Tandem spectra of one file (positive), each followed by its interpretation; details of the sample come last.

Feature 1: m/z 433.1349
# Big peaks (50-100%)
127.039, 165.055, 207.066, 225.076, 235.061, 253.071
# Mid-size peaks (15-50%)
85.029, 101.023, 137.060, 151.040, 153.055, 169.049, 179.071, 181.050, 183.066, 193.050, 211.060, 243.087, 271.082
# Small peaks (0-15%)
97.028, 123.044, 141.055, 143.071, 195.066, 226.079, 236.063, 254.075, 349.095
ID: Ion formula probably C18H25O12+. Eluted at 0.5 min.
Peak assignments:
  85.029 C4H5O2+
  97.028 C5H5O2+
  101.023 C4H5O3+
  123.044 C7H7O2+
  127.039 C6H7O3+
  137.060 C8H9O2+
  141.055 C7H9O3+
  143.071 C7H11O3+
  151.040 C8H7O3+
  153.055 C8H9O3+
  165.055 C9H9O3+
  169.049 C8H9O4+
  179.071 C10H11O3+
  181.050 C9H9O4+
  183.066 C9H11O4+
  193.050 C10H9O4+
  195.066 C10H11O4+
  207.066 C11H11O4+
  211.060 C10H11O5+
  225.076 C11H13O5+
  235.061 C12H11O5+
  243.087 C11H15O6+
  253.071 C12H13O6+
  271.082 C12H15O7+

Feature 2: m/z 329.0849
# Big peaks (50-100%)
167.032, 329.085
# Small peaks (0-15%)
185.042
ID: C12H18NaO9+; most likely C12H18O9 as [M+Na]+. No structure assigned. Eluted at 0.4 min.
Peak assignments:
  167.032 C6H8NaO4+
  185.042 C6H10NaO5+
  329.085 precursor
Possible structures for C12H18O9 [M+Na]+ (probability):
  0.06 CC1OC(CO)=C(OC2OC(CO)C(O)C(O)C2O)C1=O
  0.04 Penicitriketo, CC(=O)C1(O)C=C(OC2OC(CO)C(O)C(O)C2O)CO1
  0.03 CC1=C(OC2OC(CO)C(O)C(O)C2O)C(=O)C(O)CO1 (in silico)
  0.87 something else

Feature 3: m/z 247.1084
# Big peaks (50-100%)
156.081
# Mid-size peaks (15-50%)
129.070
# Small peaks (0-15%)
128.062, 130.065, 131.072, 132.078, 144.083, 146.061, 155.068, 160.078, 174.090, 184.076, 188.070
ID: C13H15N2O3+; most likely C13H14N2O3 as [M+H]+. No structure assigned. Eluted at 2.0 min.
Peak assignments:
  129.070 C10H9+
  130.065 C9H8N+
  146.061 C9H8NO+
  156.081 C11H10N+ loss of C2H5NO3
  184.076 C12H10NO+ loss of CH5NO2
Possible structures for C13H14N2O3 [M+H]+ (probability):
  0.38 O=C(O)C1Cc2c([nH]c3ccccc23)C(CO)N1
  0.04 3-(2-acetyl-1H-indol-3-yl)-2-aminopropanoic acid, CC(=O)c1[nH]c2ccccc2c1CC(N)C(=O)O
  0.03 3-(3-acetylindol-3-yl)-2-aminopropanoic acid, CC(=O)C1(CC(N)C(=O)O)C=Nc2ccccc21
  0.55 something else

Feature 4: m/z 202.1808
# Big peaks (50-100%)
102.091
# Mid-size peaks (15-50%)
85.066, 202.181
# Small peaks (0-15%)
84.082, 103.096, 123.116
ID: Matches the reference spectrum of 4-Hydroxy-1-(2-hydroxyethyl)-2,2,6,6-tetramethylpiperidine. Formula C11H23NO2, ion [M+H]+, structure CC1(C)CC(O)CC(C)(C)N1CCO. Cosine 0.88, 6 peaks. Eluted at 0.3 min.
Peak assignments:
  85.066 C5H9O+
  102.091 C5H12NO+
  123.116 C9H15+ loss of C2H9NO2
  202.181 precursor

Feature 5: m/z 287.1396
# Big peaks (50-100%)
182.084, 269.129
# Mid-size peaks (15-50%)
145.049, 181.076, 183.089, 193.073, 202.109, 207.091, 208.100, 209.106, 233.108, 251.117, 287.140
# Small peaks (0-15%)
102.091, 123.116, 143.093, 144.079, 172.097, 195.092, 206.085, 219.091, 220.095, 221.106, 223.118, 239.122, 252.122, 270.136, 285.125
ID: C16H19N2O3+; most likely C16H18N2O3 as [M+H]+. No structure assigned. Likely class: Harmala alkaloids. Eluted at 3.0 min.
Peak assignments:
  102.091 C5H12NO+
  123.116 C9H15+
  172.097 C8H14NO3+
  181.076 C12H9N2+
  182.084 C12H10N2+•
  193.073 C10H11NO3+•
  195.092 C13H11N2+ loss of C3H8O3
  206.085 C14H10N2+•
  208.100 C14H12N2+•
  219.091 C15H11N2+ loss of CH8O3
  221.106 C12H15NO3+•
  233.108 C16H13N2+ loss of 3 H2O
  269.129 C16H17N2O2+ loss of H2O
  270.136 C16H18N2O2+•
  287.140 precursor
Possible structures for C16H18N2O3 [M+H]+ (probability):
  0.07 5-(9H-pyrido[3,4-b]indol-1-yl)pentane-1,2,5-triol, OCC(O)CCC(O)c1nccc2c1[nH]c1ccccc12 (in silico)
  0.05 CC(C(O)CO)C(O)c1nccc2c1[nH]c1ccccc12 (in silico)
  0.03 OCC(O)C(O)CCc1nccc2c1[nH]c1ccccc12 (in silico)
  0.85 something else

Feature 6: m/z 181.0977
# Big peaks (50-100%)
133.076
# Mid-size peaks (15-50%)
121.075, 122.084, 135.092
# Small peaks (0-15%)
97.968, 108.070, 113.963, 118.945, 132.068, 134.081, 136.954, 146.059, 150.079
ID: Ion formula C9H13N2O2+; adduct and structure open. Eluted at 1.7 min.
Peak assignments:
  121.075 C7H9N2+ loss of C2H4O2
  122.084 C7H10N2+•
  133.076 C8H9N2+ loss of CH4O2
  135.092 C8H11N2+ loss of CH2O2

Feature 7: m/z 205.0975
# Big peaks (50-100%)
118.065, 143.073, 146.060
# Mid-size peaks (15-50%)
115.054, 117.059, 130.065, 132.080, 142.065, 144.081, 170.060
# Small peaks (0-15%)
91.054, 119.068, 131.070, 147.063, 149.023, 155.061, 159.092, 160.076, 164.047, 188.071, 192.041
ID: [M+H]+ of Tryptophan (C11H12N2O2); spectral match. NC(Cc1c[nH]c2ccccc12)C(=O)O. (Indoles and derivatives). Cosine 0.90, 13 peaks. Eluted at 1.4 min.
Peak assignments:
  91.054 C7H7+
  115.054 C9H7+ loss of C2H6N2O2
  118.065 C8H8N+ (*c1c[nH]c2ccccc12)
  130.065 C9H8N+ indolylmethyl (quinolinium)
  132.080 C9H10N+ (*Cc1c[nH]c2ccccc12)
  142.065 C10H8N+ loss of CH5NO2
  143.073 C10H9N+•
  144.081 C10H10N+ loss of CH3NO2
  146.060 C9H8NO+ loss of C2H5NO
  159.092 C10H11N2+ tryptophan immonium
  170.060 C11H8NO+ loss of H2O + NH3
  188.071 C11H10NO2+ loss of NH3

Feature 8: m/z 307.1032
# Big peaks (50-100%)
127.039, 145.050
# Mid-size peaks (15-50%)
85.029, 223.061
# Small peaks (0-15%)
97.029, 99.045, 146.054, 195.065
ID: Ion formula C12H19O9+; adduct and structure open. Eluted at 0.4 min.
Peak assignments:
  85.029 C4H5O2+
  97.029 C5H5O2+
  99.045 C5H7O2+
  127.039 C6H7O3+
  145.050 C6H9O4+
  195.065 C10H11O4+
  223.061 C11H11O5+ loss of CH8O4

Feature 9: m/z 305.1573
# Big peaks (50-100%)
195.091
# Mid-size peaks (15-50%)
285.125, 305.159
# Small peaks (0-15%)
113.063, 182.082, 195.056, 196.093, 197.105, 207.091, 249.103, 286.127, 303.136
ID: Not annotated. Eluted at 2.6 min.

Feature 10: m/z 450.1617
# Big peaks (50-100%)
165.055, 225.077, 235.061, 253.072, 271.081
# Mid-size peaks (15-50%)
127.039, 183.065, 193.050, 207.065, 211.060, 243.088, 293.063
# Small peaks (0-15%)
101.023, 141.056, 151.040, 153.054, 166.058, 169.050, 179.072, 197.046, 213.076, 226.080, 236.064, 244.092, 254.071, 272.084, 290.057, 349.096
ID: C18H28NO12+; most likely C18H24O12 as [M+NH4]+. No structure assigned. Eluted at 1.6 min.
Peak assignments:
  101.023 C4H5O3+
  127.039 C6H7O3+
  151.040 C8H7O3+
  153.054 C8H9O3+
  165.055 C9H9O3+
  169.050 C8H9O4+
  183.065 C9H11O4+
  193.050 C10H9O4+
  207.065 C11H11O4+
  211.060 C10H11O5+
  213.076 C10H13O5+
  225.077 C11H13O5+
  235.061 C12H11O5+
  243.088 C11H15O6+
  253.072 C12H13O6+
  271.081 C12H15O7+

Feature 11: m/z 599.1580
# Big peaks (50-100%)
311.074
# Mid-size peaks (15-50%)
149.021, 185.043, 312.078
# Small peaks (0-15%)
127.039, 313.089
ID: Ion formula C24H32NaO16+; adduct and structure open. Eluted at 0.5 min.
Peak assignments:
  127.039 C6H7O3+
  149.021 C6H6NaO3+
  185.043 C6H10NaO5+
  311.074 C12H16NaO8+

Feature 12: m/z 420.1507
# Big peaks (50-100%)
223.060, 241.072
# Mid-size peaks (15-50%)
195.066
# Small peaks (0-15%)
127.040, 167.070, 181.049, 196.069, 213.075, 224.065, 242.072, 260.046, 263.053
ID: C17H26NO11+; most likely C17H22O11 as [M+NH4]+. No structure assigned. Eluted at 2.4 min.
Peak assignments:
  127.040 C6H7O3+
  167.070 C9H11O3+
  181.049 C9H9O4+
  195.066 C10H11O4+
  223.060 C11H11O5+

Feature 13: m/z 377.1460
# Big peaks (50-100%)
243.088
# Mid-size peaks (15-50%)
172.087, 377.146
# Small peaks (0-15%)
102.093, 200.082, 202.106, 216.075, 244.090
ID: Tentative: Riboflavin (C17H20N4O6, [M+H]+), Cc1cc2nc3c(=O)[nH]c(=O)nc-3n(CC(O)C(O)C(O)CO)c2cc1C, or a close isomer. Belongs to Organoheterocyclic compounds > Pteridines and derivatives. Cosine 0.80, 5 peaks. Eluted at 3.0 min.
Peak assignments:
  172.087 C10H10N3+
  200.082 C11H10N3O+
  243.088 C12H11N4O2+
  377.146 precursor

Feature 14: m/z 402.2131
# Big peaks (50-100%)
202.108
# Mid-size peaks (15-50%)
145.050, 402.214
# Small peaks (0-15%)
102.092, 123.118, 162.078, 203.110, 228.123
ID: C19H32NO8+; most likely C19H31NO8 as [M+H]+. No structure assigned. Likely class: Carboxylic acids and derivatives. Eluted at 2.7 min.
Peak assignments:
  102.092 C5H12NO+
  123.118 C9H15+
  145.050 C6H9O4+
  202.108 C9H16NO4+
  228.123 C11H18NO4+
  402.214 precursor
Possible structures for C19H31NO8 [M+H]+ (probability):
  0.22 CC1(C)CC(OC(=O)CCC(=O)O)CC(C)(C)N1CCOC(=O)CCC(=O)O (in silico)
  0.78 something else

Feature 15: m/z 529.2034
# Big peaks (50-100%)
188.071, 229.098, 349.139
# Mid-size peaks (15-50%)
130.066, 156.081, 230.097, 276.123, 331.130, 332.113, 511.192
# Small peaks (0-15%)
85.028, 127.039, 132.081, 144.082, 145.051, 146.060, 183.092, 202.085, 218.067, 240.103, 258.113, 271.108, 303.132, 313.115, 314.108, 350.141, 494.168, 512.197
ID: C23H33N2O12+; most likely C23H32N2O12 as [M+H]+. No structure assigned. Eluted at 1.5 min.
Peak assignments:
  85.028 C4H5O2+
  127.039 C6H7O3+
  130.066 C9H8N+
  132.081 C9H10N+
  144.082 C10H10N+
  146.060 C9H8NO+
  156.081 C11H10N+
  183.092 C12H11N2+
  188.071 C11H10NO2+
  218.067 C8H12NO6+
  229.098 C13H13N2O2+
  230.097 C17H12N+
  258.113 C15H16NO3+
  271.108 C15H15N2O3+
  276.123 C15H18NO4+
  303.132 C13H21NO7+•
  314.108 C10H20NO10+
  331.130 C17H19N2O5+
  332.113 C17H18NO6+
  349.139 C17H21N2O6+
  494.168 C23H28NO11+ loss of H2O + NH3
  511.192 C23H31N2O11+ loss of H2O

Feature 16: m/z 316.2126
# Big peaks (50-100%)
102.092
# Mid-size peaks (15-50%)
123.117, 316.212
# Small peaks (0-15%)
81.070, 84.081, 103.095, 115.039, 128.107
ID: C16H30NO5+; most likely C16H29NO5 as [M+H]+. No structure assigned. Likely class: Fatty Acyls. Eluted at 2.7 min.
Peak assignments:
  81.070 C6H9+
  84.081 C5H10N+
  102.092 C5H12NO+
  115.039 C5H7O3+
  123.117 C9H15+
  128.107 C7H14NO+
  316.212 precursor
Possible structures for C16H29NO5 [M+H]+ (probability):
  0.11 COC(=O)CCC(=O)OCCN1C(C)(C)CC(O)CC1(C)C
  0.03 CC1(C)CC(OC(=O)CCCC(=O)O)CC(C)(C)N1CCO (in silico)
  0.03 COC(=O)CCC(=O)OC1CC(C)(C)N(CCO)C(C)(C)C1 (in silico)
  0.83 something else

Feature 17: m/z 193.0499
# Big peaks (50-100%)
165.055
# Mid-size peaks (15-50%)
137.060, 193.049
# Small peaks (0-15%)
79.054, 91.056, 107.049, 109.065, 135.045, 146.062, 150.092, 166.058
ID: Ion formula C10H9O4+; adduct and structure open. Eluted at 2.9 min.
Peak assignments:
  79.054 C6H7+
  107.049 C7H7O+ loss of C3H2O3
  109.065 C7H9O+ loss of C3O3
  135.045 C8H7O2+ loss of C2H2O2
  137.060 C8H9O2+ loss of C2O2
  165.055 C9H9O3+ loss of CO
  193.049 precursor
Possible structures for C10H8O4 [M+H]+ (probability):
  0.10 CC1=C(O)c2occ(C)c2C(=O)C1=O (in silico)
  0.90 something else

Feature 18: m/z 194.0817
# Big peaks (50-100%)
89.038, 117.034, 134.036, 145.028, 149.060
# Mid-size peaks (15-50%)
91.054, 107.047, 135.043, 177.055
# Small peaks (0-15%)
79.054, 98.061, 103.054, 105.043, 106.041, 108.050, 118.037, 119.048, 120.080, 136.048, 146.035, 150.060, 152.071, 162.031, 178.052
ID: Formula C10H11NO3, ion [M+H]+. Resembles Ferulamide (COc1cc(C=CC(N)=O)ccc1O) but not peak for peak; possibly an isomer. Class: Phenylpropanoids and polyketides > Cinnamic acids and derivatives. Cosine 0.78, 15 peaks. Eluted at 2.6 min.
Peak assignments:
  89.038 C7H5+
  91.054 C7H7+
  106.041 C7H6O+•
  117.034 C8H5O+ loss of C2H7NO2
  134.036 C8H6O2+•
  145.028 C9H5O2+ loss of CH7NO
  149.060 C9H9O2+ loss of CH3NO
  152.071 C8H10NO2+ loss of C2H2O
  177.055 C10H9O3+ loss of NH3

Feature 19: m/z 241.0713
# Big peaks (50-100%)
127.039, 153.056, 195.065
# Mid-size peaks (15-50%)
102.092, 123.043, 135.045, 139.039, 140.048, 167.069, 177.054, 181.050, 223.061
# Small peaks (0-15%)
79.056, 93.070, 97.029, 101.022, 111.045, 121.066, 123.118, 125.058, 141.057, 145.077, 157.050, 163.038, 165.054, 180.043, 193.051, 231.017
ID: C11H13O6+; most likely C11H12O6 as [M+H]+. No structure assigned. Eluted at 2.4 min.
Peak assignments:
  93.070 C7H9+
  97.029 C5H5O2+
  111.045 C6H7O2+
  123.043 C7H7O2+
  127.039 C6H7O3+
  135.045 C8H7O2+
  139.039 C7H7O3+
  153.056 C8H9O3+ loss of C3H4O3
  157.050 C7H9O4+ loss of C4H4O2
  163.038 C9H7O3+ loss of C2H6O3
  165.054 C9H9O3+ loss of C2H4O3
  181.050 C9H9O4+ loss of C2H4O2
  195.065 C10H11O4+ loss of CH2O2
  223.061 C11H11O5+ loss of H2O

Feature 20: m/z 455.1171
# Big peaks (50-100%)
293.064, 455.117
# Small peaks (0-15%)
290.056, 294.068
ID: C18H24NaO12+; most likely C18H24O12 as [M+Na]+. No structure assigned. Eluted at 1.6 min.
Peak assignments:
  293.064 C12H14NaO7+
  455.117 precursor
Possible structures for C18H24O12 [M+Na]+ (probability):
  0.29 Griselinoside, COC(=O)C1=COC(OC2OC(CO)C(O)C(O)C2O)C2C(C(=O)OC)CC(=O)C12
  0.10 Asperulosidic acid, CC(=O)OCC1=CC(O)C2C(C(=O)O)=COC(OC3OC(CO)C(O)C(O)C3O)C12
  0.61 something else

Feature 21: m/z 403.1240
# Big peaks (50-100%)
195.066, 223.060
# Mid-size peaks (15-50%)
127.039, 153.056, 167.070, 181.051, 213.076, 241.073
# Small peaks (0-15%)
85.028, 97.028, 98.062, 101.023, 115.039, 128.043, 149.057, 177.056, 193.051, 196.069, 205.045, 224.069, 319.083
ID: Ion formula C17H23O11+; adduct and structure open. Eluted at 0.6 min.
Peak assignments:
  85.028 C4H5O2+
  97.028 C5H5O2+
  101.023 C4H5O3+
  115.039 C5H7O3+
  127.039 C6H7O3+
  167.070 C9H11O3+
  177.056 C10H9O3+
  181.051 C9H9O4+
  193.051 C10H9O4+
  195.066 C10H11O4+
  213.076 C10H13O5+
  223.060 C11H11O5+
  224.069 C11H12O5+•
  319.083 C16H15O7+ loss of CH8O4

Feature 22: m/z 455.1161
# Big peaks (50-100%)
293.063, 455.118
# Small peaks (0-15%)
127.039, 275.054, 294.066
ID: C18H24NaO12+; most likely C18H24O12 as [M+Na]+. No structure assigned. Eluted at 1.2 min.
Peak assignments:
  127.039 C6H7O3+
  293.063 C12H14NaO7+
  455.118 precursor
Possible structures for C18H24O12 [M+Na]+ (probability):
  0.12 Griselinoside, COC(=O)C1=COC(OC2OC(CO)C(O)C(O)C2O)C2C(C(=O)OC)CC(=O)C12
  0.08 Asperulosidic acid, CC(=O)OCC1=CC(O)C2C(C(=O)O)=COC(OC3OC(CO)C(O)C(O)C3O)C12
  0.80 something else

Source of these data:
Source given for the study: food metagenome
Acquired on: maXis
Preparation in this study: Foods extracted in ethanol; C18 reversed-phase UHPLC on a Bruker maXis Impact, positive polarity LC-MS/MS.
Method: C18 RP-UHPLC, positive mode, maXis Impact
Material: food
Dose: 1x dilution
Extract: ethanol
Data set: FOOD Project - Plate 1
Tags: Global FoodOmics, plate_1, simple and complex
